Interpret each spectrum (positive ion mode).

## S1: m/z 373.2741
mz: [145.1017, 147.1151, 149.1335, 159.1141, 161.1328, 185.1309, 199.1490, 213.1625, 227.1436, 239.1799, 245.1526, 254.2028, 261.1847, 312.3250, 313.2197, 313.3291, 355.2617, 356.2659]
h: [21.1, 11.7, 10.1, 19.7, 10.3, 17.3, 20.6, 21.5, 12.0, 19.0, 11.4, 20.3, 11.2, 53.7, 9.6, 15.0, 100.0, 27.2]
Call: The ion is C24H37O3+. Likely class: Steroids and steroid derivatives. RT = 5.9 min.
Assigned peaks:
- 355.2617 C24H35O2+ loss of H2O
- 261.1847 C17H25O2+
- 254.2028 C19H26+•
- 245.1526 C16H21O2+
- 239.1799 C18H23+
- 227.1436 C16H19O+
- 161.1328 C12H17+
- 145.1017 C11H13+

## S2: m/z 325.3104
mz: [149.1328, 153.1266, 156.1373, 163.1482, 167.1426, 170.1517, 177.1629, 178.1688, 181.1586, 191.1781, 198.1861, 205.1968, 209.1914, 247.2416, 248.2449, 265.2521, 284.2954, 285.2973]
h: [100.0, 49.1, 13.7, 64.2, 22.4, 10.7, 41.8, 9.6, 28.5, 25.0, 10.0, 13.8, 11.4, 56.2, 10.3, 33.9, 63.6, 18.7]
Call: Likely formula C21H40O2 ([M+H]+, ion C21H41O2+). RT = 5.0 min.
Assigned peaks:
- 265.2521 C18H33O+ loss of C3H8O
- 247.2416 C18H31+ loss of C3H10O2
- 181.1586 C12H21O+
- 177.1629 C13H21+
- 167.1426 C11H19O+
- 163.1482 C12H19+
- 153.1266 C10H17O+
- 149.1328 C11H17+

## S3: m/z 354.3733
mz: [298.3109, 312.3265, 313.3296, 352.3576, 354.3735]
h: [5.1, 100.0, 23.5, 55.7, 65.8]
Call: Likely formula C23H47NO ([M+H]+, ion C23H48NO+). RT = 6.4 min.
Assigned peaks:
- 354.3735 C23H48NO+ precursor
- 312.3265 C20H42NO+ loss of C3H6
- 298.3109 C19H40NO+ loss of C4H8

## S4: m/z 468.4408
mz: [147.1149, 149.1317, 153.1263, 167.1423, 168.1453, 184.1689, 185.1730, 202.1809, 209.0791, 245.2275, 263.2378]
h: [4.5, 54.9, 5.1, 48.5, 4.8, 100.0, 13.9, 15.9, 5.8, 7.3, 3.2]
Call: Likely formula C29H57NO3 ([M+H]+, ion C29H58NO3+). Likely class: Fatty Acyls. RT = 6.9 min.
Structure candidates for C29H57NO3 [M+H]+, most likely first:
- CCCCCCCCCCCCCCCCCC(=O)NCCCCCCCCCCC(=O)O (in silico) (0.13)
- [6-(2-methylbutylamino)-6-oxohexyl] octadecanoate, CCCCCCCCCCCCCCCCCC(=O)OCCCCCC(=O)NCC(C)CC (0.04)
- 2-(octadecanoylamino)undecanoic acid, CCCCCCCCCCCCCCCCCC(=O)NC(CCCCCCCCC)C(=O)O (0.03)
- none of these (0.80)
Assigned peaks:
- 202.1809 C11H24NO2+
- 184.1689 C11H22NO+
- 167.1423 C11H19O+
- 149.1317 C11H17+

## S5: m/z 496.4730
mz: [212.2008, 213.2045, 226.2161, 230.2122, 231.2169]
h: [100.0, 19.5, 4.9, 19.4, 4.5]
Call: The ion is C31H62NO3+. Likely class: Fatty Acyls. RT = 7.2 min.
Assigned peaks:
- 230.2122 C13H28NO2+
- 226.2161 C14H28NO+
- 212.2008 C13H26NO+

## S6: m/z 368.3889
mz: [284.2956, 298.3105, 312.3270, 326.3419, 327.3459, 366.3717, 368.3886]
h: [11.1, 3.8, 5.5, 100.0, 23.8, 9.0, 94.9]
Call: Likely formula C24H49NO ([M+H]+, ion C24H50NO+). Likely class: Fatty Acyls. RT = 6.8 min.
Assigned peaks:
- 368.3886 C24H50NO+ precursor
- 326.3419 C21H44NO+ loss of C3H6
- 312.3270 C20H42NO+ loss of C4H8
- 284.2956 C18H38NO+ loss of C6H12

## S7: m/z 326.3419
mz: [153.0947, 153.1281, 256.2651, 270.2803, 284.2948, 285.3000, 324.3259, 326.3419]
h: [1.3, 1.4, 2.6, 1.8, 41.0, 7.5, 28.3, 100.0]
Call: Likely formula C21H43NO ([M+H]+, ion C21H44NO+). Likely class: Fatty Acyls. RT = 5.6 min.
Structure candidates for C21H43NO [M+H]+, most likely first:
- N-propan-2-yloctadecanamide, CCCCCCCCCCCCCCCCCC(=O)NC(C)C (0.33)
- 16-methyl-N-propan-2-ylheptadecanamide, CC(C)CCCCCCCCCCCCCCC(=O)NC(C)C (0.03)
- none of these (0.64)
Assigned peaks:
- 326.3419 C21H44NO+ precursor
- 284.2948 C18H38NO+ loss of C3H6

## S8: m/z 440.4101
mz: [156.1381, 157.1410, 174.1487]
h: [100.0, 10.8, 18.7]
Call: Likely formula C27H53NO3 ([M+H]+, ion C27H54NO3+). RT = 6.5 min.
Assigned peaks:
- 174.1487 C9H20NO2+
- 156.1381 C9H18NO+

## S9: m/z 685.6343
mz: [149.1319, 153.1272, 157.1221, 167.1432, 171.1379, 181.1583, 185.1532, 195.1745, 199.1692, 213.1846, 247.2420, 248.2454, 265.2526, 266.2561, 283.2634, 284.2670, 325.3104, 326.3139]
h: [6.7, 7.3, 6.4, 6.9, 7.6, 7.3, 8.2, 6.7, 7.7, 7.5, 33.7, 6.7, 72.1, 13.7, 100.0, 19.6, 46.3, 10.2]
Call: The ion is C42H85O6+. Likely class: Fatty Acyls. RT = 5.0 min.
Assigned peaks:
- 325.3104 C21H41O2+
- 283.2634 C18H35O2+
- 265.2526 C18H33O+
- 247.2420 C18H31+
- 213.1846 C13H25O2+
- 199.1692 C12H23O2+
- 195.1745 C13H23O+
- 185.1532 C11H21O2+
- 181.1583 C12H21O+
- 171.1379 C10H19O2+
- 167.1432 C11H19O+
- 157.1221 C9H17O2+
- 153.1272 C10H17O+
- 149.1319 C11H17+

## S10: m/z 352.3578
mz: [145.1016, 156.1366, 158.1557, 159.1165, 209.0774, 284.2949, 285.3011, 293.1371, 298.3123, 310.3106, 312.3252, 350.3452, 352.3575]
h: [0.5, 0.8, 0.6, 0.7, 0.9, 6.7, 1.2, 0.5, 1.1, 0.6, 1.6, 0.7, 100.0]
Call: The ion is C23H46NO+. RT = 6.3 min.
Assigned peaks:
- 352.3575 C23H46NO+ precursor
- 312.3252 C20H42NO+ loss of C3H4
- 310.3106 C20H40NO+ loss of C3H6
- 284.2949 C18H38NO+ loss of C5H8

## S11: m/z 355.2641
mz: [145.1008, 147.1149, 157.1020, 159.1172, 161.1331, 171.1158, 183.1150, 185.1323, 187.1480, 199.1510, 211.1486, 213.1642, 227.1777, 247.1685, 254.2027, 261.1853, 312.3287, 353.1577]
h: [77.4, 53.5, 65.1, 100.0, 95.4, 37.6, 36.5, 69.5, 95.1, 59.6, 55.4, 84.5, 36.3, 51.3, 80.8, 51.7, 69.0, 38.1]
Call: The ion is C24H35O2+. RT = 6.7 min.
Assigned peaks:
- 261.1853 C17H25O2+ loss of C7H10
- 254.2027 C19H26+•
- 247.1685 C16H23O2+
- 213.1642 C16H21+
- 211.1486 C16H19+
- 187.1480 C14H19+
- 185.1323 C14H17+
- 171.1158 C13H15+
- 161.1331 C12H17+
- 159.1172 C12H15+
- 157.1020 C12H13+
- 145.1008 C11H13+

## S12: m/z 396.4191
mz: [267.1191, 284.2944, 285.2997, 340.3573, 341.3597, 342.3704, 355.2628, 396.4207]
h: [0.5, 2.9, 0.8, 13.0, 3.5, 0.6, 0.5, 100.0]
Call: Likely formula C26H53NO ([M+H]+, ion C26H54NO+). Likely class: Fatty Acyls. RT = 7.2 min.
Structure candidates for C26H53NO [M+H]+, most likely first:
- N,N-dibutyloctadecanamide, CCCCCCCCCCCCCCCCCC(=O)N(CCCC)CCCC (0.09)
- N,N-bis(2-methylpropyl)octadecanamide, CCCCCCCCCCCCCCCCCC(=O)N(CC(C)C)CC(C)C (0.03)
- none of these (0.88)
Assigned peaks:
- 396.4207 C26H54NO+ precursor
- 340.3573 C22H46NO+ loss of C4H8
- 284.2944 C18H38NO+

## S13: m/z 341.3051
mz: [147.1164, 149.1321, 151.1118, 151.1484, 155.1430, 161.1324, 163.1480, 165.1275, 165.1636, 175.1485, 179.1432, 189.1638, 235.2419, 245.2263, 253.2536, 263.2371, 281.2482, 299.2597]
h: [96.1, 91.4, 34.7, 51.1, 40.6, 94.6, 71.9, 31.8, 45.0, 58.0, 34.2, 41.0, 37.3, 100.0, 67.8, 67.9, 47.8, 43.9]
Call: Likely formula C21H40O3 ([M+H]+, ion C21H41O3+). RT = 5.2 min.
Assigned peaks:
- 281.2482 C18H33O2+ loss of C3H8O
- 263.2371 C18H31O+ loss of C3H10O2
- 245.2263 C18H29+ loss of C3H12O3
- 235.2419 C17H31+
- 179.1432 C12H19O+
- 175.1485 C13H19+
- 165.1636 C12H21+
- 165.1275 C11H17O+
- 163.1480 C12H19+
- 161.1324 C12H17+
- 155.1430 C10H19O+
- 151.1484 C11H19+
- 151.1118 C10H15O+
- 149.1321 C11H17+
- 147.1164 C11H15+

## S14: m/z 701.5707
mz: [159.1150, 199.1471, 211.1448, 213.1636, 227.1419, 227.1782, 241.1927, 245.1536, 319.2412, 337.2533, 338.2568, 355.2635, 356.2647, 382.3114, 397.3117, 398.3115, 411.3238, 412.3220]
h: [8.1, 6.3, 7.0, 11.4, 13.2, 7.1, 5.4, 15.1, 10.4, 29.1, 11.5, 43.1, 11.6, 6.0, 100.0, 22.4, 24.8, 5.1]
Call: CCCCCCCCC=CCCCCCCCCCC(=O)OC1CCC2(C)C(C1)CC(O)C1C2CC(O)C2(C)C(C(C)CCC(=O)O)CCC12 or a close isomer (C44H76O6, [M+H]+). RT = 7.3 min.
Assigned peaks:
- 411.3238 C28H43O2+
- 397.3117 C27H41O2+
- 355.2635 C24H35O2+
- 337.2533 C24H33O+
- 319.2412 C24H31+
- 245.1536 C16H21O2+
- 227.1782 C17H23+
- 227.1419 C16H19O+
- 213.1636 C16H21+
- 199.1471 C15H19+

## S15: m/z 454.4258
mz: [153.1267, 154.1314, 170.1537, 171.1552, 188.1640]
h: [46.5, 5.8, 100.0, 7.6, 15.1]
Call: The ion is C28H56NO3+. RT = 6.8 min.
Assigned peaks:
- 188.1640 C10H22NO2+
- 170.1537 C10H20NO+
- 153.1267 C10H17O+

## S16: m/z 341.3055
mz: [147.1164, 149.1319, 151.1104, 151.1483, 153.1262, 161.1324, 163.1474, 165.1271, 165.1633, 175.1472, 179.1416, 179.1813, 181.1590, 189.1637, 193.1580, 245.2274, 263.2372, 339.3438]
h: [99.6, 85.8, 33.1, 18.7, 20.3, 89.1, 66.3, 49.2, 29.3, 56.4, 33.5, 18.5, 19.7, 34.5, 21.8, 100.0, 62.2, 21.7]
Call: Likely formula C21H40O3 ([M+H]+, ion C21H41O3+). RT = 5.5 min.
Assigned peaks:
- 263.2372 C18H31O+ loss of C3H10O2
- 245.2274 C18H29+ loss of C3H12O3
- 181.1590 C12H21O+
- 175.1472 C13H19+
- 165.1633 C12H21+
- 165.1271 C11H17O+
- 163.1474 C12H19+
- 161.1324 C12H17+
- 151.1483 C11H19+
- 149.1319 C11H17+
- 147.1164 C11H15+

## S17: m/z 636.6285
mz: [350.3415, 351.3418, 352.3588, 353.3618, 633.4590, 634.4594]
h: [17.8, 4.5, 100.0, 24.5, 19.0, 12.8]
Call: The ion is C41H82NO3+. RT = 10.5 min.
Assigned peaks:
- 352.3588 C23H46NO+
- 350.3415 C23H44NO+

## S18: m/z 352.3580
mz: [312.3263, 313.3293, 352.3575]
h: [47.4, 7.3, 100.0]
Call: The ion is C23H46NO+. RT = 6.3 min.
Assigned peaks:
- 352.3575 C23H46NO+ precursor
- 312.3263 C20H42NO+ loss of C3H4

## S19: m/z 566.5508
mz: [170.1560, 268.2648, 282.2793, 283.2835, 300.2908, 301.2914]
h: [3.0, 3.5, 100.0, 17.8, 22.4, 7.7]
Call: The ion is C36H72NO3+. RT = 8.6 min.
Assigned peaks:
- 300.2908 C18H38NO2+
- 282.2793 C18H36NO+

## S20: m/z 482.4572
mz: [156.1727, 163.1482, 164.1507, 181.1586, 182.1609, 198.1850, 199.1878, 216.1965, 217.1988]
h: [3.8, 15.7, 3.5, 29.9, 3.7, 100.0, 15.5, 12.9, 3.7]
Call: The ion is C30H60NO3+. RT = 7.3 min.
Assigned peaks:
- 216.1965 C12H26NO2+
- 198.1850 C12H24NO+
- 181.1586 C12H21O+
- 163.1482 C12H19+

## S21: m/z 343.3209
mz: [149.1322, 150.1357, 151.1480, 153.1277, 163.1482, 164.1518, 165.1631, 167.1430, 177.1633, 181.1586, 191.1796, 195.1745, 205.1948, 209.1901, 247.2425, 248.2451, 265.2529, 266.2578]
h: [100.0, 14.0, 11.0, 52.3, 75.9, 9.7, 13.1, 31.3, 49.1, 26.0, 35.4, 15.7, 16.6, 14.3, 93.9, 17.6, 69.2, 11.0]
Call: Likely formula C21H42O3 ([M+H]+, ion C21H43O3+). RT = 5.0 min.
Assigned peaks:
- 265.2529 C18H33O+ loss of C3H10O2
- 247.2425 C18H31+ loss of C3H12O3
- 181.1586 C12H21O+
- 177.1633 C13H21+
- 167.1430 C11H19O+
- 165.1631 C12H21+
- 163.1482 C12H19+
- 153.1277 C10H17O+
- 151.1480 C11H19+
- 149.1322 C11H17+

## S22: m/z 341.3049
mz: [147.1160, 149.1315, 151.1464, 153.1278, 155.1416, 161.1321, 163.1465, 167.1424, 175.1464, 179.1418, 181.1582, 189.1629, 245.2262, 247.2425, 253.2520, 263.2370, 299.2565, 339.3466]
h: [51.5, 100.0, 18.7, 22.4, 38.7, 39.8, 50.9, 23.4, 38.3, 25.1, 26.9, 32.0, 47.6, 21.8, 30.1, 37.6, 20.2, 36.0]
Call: Likely formula C21H40O3 ([M+H]+, ion C21H41O3+). RT = 5.1 min.
Assigned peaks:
- 299.2565 C18H35O3+ loss of C3H6
- 263.2370 C18H31O+ loss of C3H10O2
- 253.2520 C17H33O+ loss of C4H8O2
- 247.2425 C18H31+ loss of C3H10O3
- 245.2262 C18H29+ loss of C3H12O3
- 181.1582 C12H21O+
- 167.1424 C11H19O+
- 161.1321 C12H17+
- 153.1278 C10H17O+
- 149.1315 C11H17+
- 147.1160 C11H15+

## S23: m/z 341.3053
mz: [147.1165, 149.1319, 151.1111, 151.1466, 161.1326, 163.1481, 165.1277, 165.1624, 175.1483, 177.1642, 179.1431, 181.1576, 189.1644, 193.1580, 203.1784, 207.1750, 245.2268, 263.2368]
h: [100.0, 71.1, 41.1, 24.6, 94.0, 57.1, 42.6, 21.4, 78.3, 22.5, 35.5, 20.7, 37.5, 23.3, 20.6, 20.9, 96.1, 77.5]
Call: Likely formula C21H40O3 ([M+H]+, ion C21H41O3+). RT = 5.5 min.
Assigned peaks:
- 263.2368 C18H31O+ loss of C3H10O2
- 245.2268 C18H29+ loss of C3H12O3
- 181.1576 C12H21O+
- 179.1431 C12H19O+
- 177.1642 C13H21+
- 175.1483 C13H19+
- 165.1277 C11H17O+
- 163.1481 C12H19+
- 161.1326 C12H17+
- 151.1111 C10H15O+
- 149.1319 C11H17+
- 147.1165 C11H15+

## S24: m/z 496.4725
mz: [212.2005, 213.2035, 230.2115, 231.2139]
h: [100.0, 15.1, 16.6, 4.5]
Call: The ion is C31H62NO3+. Likely class: Fatty Acyls. RT = 7.2 min.
Assigned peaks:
- 230.2115 C13H28NO2+
- 212.2005 C13H26NO+

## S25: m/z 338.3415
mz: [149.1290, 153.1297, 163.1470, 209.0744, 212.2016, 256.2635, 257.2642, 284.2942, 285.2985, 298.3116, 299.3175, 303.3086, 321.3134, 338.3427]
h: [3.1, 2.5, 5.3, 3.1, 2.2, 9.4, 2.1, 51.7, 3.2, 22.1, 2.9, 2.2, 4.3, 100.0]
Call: The ion is C22H44NO+. RT = 6.0 min.
Assigned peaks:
- 338.3427 C22H44NO+ precursor
- 321.3134 C22H41O+ loss of NH3
- 298.3116 C19H40NO+ loss of C3H4
- 284.2942 C18H38NO+ loss of C4H6
- 256.2635 C16H34NO+ loss of C6H10
- 212.2016 C13H26NO+

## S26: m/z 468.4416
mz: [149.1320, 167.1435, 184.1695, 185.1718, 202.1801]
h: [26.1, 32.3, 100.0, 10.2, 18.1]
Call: The ion is C29H58NO3+. RT = 6.9 min.
Assigned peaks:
- 202.1801 C11H24NO2+
- 184.1695 C11H22NO+
- 167.1435 C11H19O+
- 149.1320 C11H17+

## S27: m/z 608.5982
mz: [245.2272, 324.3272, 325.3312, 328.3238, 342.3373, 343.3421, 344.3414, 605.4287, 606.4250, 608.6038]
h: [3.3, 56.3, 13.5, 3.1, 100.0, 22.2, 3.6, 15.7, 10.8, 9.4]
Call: The ion is C39H78NO3+. RT = 9.5 min.
Assigned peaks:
- 608.6038 C39H78NO3+ precursor
- 342.3373 C21H44NO2+
- 324.3272 C21H42NO+

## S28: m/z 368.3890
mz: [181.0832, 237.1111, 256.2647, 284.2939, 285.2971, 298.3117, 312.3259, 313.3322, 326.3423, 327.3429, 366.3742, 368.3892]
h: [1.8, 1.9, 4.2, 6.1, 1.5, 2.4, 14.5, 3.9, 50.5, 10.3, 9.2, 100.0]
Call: Likely formula C24H49NO ([M+H]+, ion C24H50NO+). RT = 6.7 min.
Assigned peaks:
- 368.3892 C24H50NO+ precursor
- 326.3423 C21H44NO+ loss of C3H6
- 312.3259 C20H42NO+ loss of C4H8
- 298.3117 C19H40NO+ loss of C5H10
- 284.2939 C18H38NO+ loss of C6H12

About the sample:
Mass spectrometer: maXis
Run type: standard
Material: synthetic acyl ester mixture with fatty acid C18:0
Method: LC-MS/MS, maXis Q-ToF, positive mode
Title: Synthetic mixtures of acyl esters
MassIVE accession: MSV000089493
